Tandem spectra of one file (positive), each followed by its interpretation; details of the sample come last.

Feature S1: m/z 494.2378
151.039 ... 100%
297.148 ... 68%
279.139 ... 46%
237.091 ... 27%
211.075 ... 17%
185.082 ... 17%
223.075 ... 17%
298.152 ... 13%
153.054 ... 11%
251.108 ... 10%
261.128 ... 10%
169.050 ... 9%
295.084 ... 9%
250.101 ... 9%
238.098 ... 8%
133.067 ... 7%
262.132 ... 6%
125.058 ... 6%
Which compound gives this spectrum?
C25H36NO9+; most likely C25H32O9 as [M+NH4]+. No structure assigned. RT 199 s.
Assigned peaks: 297.148: C19H21O3+ | 261.128: C19H17O+ | 237.091: C16H13O2+ | 223.075: C15H11O2+ | 211.075: C14H11O2+ | 185.082: C9H13O4+ | 169.050: C8H9O4+ | 153.054: C8H9O3+ | 151.039: C8H7O3+

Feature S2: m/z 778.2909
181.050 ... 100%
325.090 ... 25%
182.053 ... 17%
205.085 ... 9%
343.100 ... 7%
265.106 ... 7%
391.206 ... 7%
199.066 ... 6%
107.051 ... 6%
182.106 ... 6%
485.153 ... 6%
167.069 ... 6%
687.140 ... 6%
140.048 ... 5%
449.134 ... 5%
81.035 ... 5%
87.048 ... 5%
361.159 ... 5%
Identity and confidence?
Ion formula C37H48NO17+; adduct and structure open. RT 216 s.
Assigned peaks: 391.206: C29H27O+ | 361.159: C27H21O+ | 265.106: C14H17O5+ | 205.085: C12H13O3+ | 181.050: C9H9O4+

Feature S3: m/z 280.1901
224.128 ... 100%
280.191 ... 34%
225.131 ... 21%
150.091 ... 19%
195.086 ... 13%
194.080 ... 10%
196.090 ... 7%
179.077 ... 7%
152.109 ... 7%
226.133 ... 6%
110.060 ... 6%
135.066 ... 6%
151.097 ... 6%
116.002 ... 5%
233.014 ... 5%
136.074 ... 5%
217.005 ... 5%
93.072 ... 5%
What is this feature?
C16H26NO3+; most likely C16H25NO3 as [M+H]+. No structure assigned. RT 347 s.
Ranked candidates for C16H25NO3 [M+H]+: 22% Axomadol, COc1cccc(C2(O)CC(O)CCC2CN(C)C)c1 | 78% not listed
Assigned peaks: 280.191: C16H26NO3+ (precursor) | 224.128: C12H18NO3+ (C4H8 lost) | 150.091: C9H12NO+ | 110.060: C6H8NO+

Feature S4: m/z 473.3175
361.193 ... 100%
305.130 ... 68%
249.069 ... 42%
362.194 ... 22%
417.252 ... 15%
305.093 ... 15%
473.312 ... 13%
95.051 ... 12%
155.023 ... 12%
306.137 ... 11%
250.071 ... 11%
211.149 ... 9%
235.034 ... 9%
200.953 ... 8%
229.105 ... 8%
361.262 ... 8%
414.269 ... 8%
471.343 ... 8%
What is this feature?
C29H46O3P+; most likely C29H45O3P as [M+H]+. No structure assigned. Class: Benzene and substituted derivatives. RT 499 s.
Ranked candidates for C29H45O3P [M+H]+: 25% CC(C)(C)c1ccc(OP(C)(=O)Oc2ccc(C(C)(C)C)cc2C(C)(C)C)c(C(C)(C)C)c1 | 14% bis(2,4-ditert-butylphenyl) methyl phosphite, COP(Oc1ccc(C(C)(C)C)cc1C(C)(C)C)Oc1ccc(C(C)(C)C)cc1C(C)(C)C | 11% Cc1cc(C(C)(C)C)c(OP(O)Oc2ccc(C(C)(C)C)cc2C(C)(C)C)c(C(C)(C)C)c1 | 50% not listed
Assigned peaks: 361.193: C21H30O3P+ | 306.137: C17H23O3P+• | 305.130: C17H22O3P+ | 211.149: C16H19+

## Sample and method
MS platform: maXis
Sample: method: reverse phase C18, ESI positive, maXis Impact HD; run type: blank
Study: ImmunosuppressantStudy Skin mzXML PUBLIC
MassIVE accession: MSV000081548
